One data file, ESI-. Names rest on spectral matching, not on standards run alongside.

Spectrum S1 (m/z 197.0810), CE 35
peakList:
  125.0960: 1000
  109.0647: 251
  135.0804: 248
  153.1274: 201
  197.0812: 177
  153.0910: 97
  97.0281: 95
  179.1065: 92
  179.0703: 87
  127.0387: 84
Likely formula C10H14O4 ([M-H]-, ion C10H13O4-). Estimated probability 0.85. Elutes at 93 s.
Peak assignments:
197.0812 = C10H13O4- (precursor)
179.0703 = C10H11O3-
153.0910 = C9H13O2-
135.0804 = C9H11O-
127.0387 = C6H7O3-
125.0960 = C8H13O-
109.0647 = C7H9O-
97.0281 = C5H5O2-

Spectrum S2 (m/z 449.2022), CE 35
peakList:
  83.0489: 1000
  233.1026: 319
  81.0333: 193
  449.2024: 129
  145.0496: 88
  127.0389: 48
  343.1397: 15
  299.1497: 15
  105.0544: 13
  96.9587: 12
Likely formula C20H34O11 ([M-H]-, ion C20H33O11-). Likely class: Carboxylic acids and derivatives. Estimated probability 0.91. Elutes at 99 s.
Peak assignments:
449.2024 = C20H33O11- (precursor)
145.0496 = C6H9O4-
127.0389 = C6H7O3-
83.0489 = C5H7O-
81.0333 = C5H5O-
Chance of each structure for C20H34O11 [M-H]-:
O=C(O)CCCCC(=O)OCCOCCOC(=O)CCCCC(=O)OCCOCCO (in silico), p=0.16
O=C(O)CCCCC(=O)OCCOCCOCCOCCOC(=O)CCCCC(=O)O, p=0.03
none of these, p=0.81

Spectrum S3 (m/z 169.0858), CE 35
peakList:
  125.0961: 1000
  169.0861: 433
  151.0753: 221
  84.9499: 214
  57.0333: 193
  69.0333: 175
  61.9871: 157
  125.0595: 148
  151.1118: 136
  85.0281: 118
Ion formula probably C9H13O3-. May be an in-source fragment. Estimated probability 0.73. Elutes at 107 s.
Peak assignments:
169.0861 = C9H13O3- (precursor)
151.0753 = C9H11O2-
125.0961 = C8H13O-
125.0595 = C7H9O2-
85.0281 = C4H5O2-
69.0333 = C4H5O-
57.0333 = C3H5O-

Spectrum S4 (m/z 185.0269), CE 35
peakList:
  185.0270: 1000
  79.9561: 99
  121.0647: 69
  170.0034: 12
Likely formula C8H10O3S ([M-H]-, ion C8H9O3S-). Likely class: Benzene and substituted derivatives. Estimated probability 0.91. Elutes at 114 s.
Peak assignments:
185.0270 = C8H9O3S- (precursor)
121.0647 = C8H9O-
Chance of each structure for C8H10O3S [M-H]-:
2-ethylbenzenesulfonic acid, CCc1ccccc1S(=O)(=O)O, p=0.38
4-ethylphenylsulfonic acid, CCc1ccc(S(=O)(=O)O)cc1, p=0.13
none of these, p=0.49

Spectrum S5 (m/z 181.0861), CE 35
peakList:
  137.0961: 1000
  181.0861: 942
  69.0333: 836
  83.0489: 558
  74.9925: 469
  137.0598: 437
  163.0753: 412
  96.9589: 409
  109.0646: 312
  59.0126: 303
The ion is C10H13O3-. Estimated probability 0.99. Elutes at 116 s.
Peak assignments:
181.0861 = C10H13O3- (precursor)
163.0753 = C10H11O2-
137.0961 = C9H13O-
137.0598 = C8H9O2-
109.0646 = C7H9O-
83.0489 = C5H7O-
69.0333 = C4H5O-
59.0126 = C2H3O2-

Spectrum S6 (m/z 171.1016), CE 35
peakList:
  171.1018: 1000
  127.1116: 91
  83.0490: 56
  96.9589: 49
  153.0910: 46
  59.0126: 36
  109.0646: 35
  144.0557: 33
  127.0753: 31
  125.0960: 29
The ion is C9H15O3-. Estimated probability 1.00. Elutes at 118 s.
Peak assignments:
171.1018 = C9H15O3- (precursor)
153.0910 = C9H13O2-
127.1116 = C8H15O-
127.0753 = C7H11O2-
125.0960 = C8H13O-
109.0646 = C7H9O-
83.0490 = C5H7O-
59.0126 = C2H3O2-

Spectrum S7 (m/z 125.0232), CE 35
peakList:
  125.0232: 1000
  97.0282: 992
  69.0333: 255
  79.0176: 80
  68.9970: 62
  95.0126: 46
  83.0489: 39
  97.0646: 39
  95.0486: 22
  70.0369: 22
The ion is C6H5O3-. Estimated probability 0.92. Elutes at 119 s.
Peak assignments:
125.0232 = C6H5O3- (precursor)
97.0282 = C5H5O2-
95.0126 = C5H3O2-
79.0176 = C5H3O-
69.0333 = C4H5O-
68.9970 = C3HO2-

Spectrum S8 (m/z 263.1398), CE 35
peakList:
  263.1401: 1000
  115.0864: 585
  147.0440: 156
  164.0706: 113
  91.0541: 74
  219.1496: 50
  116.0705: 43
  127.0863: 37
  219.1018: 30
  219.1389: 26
Level 3: C14H20N2O3 | [M-H]- | Valylphenylalanine or isomer | C(Cc1ccccc1)(NC(=O)C(N)C(C)C)C(=O)O. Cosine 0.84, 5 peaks. Elutes at 122 s.
Peak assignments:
263.1401 = C14H19N2O3- (precursor)
164.0706 = C9H10NO2-
147.0440 = C9H7O2-
115.0864 = C5H11N2O-
91.0541 = C7H7-

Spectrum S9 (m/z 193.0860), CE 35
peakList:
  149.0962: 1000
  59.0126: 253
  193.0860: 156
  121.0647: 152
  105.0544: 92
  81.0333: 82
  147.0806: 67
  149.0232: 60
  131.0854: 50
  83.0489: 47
Ion formula probably C11H13O3-. Estimated probability 0.68. Elutes at 134 s.
Peak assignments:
193.0860 = C11H13O3- (precursor)
149.0962 = C10H13O-
149.0232 = C8H5O3-
147.0806 = C10H11O-
131.0854 = C10H11-
121.0647 = C8H9O-
105.0544 = C4H9O3-
83.0489 = C5H7O-
81.0333 = C5H5O-
59.0126 = C2H3O2-

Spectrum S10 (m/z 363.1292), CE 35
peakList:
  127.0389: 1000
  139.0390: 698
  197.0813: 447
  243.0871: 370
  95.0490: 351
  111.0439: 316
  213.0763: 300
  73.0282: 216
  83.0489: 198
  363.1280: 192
Likely formula C15H24O10 ([M-H]-, ion C15H23O10-). Estimated probability 0.93. Elutes at 139 s.
Peak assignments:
363.1280 = C15H23O10- (precursor)
139.0390 = C7H7O3-
127.0389 = C6H7O3-
111.0439 = C6H7O2-
95.0490 = C6H7O-
83.0489 = C5H7O-
73.0282 = C3H5O2-

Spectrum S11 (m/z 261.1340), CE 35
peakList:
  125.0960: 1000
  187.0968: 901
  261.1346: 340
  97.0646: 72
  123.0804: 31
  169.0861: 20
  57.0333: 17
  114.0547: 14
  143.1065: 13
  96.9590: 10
The ion is C12H21O6-. Estimated probability 1.00. Elutes at 142 s.
Peak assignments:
125.0960 = C8H13O-
97.0646 = C6H9O-

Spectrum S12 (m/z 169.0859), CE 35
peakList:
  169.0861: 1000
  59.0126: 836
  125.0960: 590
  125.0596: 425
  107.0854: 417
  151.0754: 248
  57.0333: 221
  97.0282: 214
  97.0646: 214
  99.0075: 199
The ion is C9H13O3-. May be an in-source fragment. Estimated probability 0.97. Elutes at 143 s.
Peak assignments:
169.0861 = C9H13O3- (precursor)
151.0754 = C9H11O2-
125.0960 = C8H13O-
125.0596 = C7H9O2-
107.0854 = C8H11-
99.0075 = C4H3O3-
97.0646 = C6H9O-
97.0282 = C5H5O2-
59.0126 = C2H3O2-
57.0333 = C3H5O-

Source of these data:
Acquired on: Q Exactive
Run details: method: HILIC negative mode DDA; dose: 90 nM; time: 96 hours; latitude and longitude as deposited: 48.15 N, 123.01 W; treatment: 13C7,15N-labelled homarine; material: marine particulate matter on filter; setting: Puget Sound seawater, 8 m depth, summer
Data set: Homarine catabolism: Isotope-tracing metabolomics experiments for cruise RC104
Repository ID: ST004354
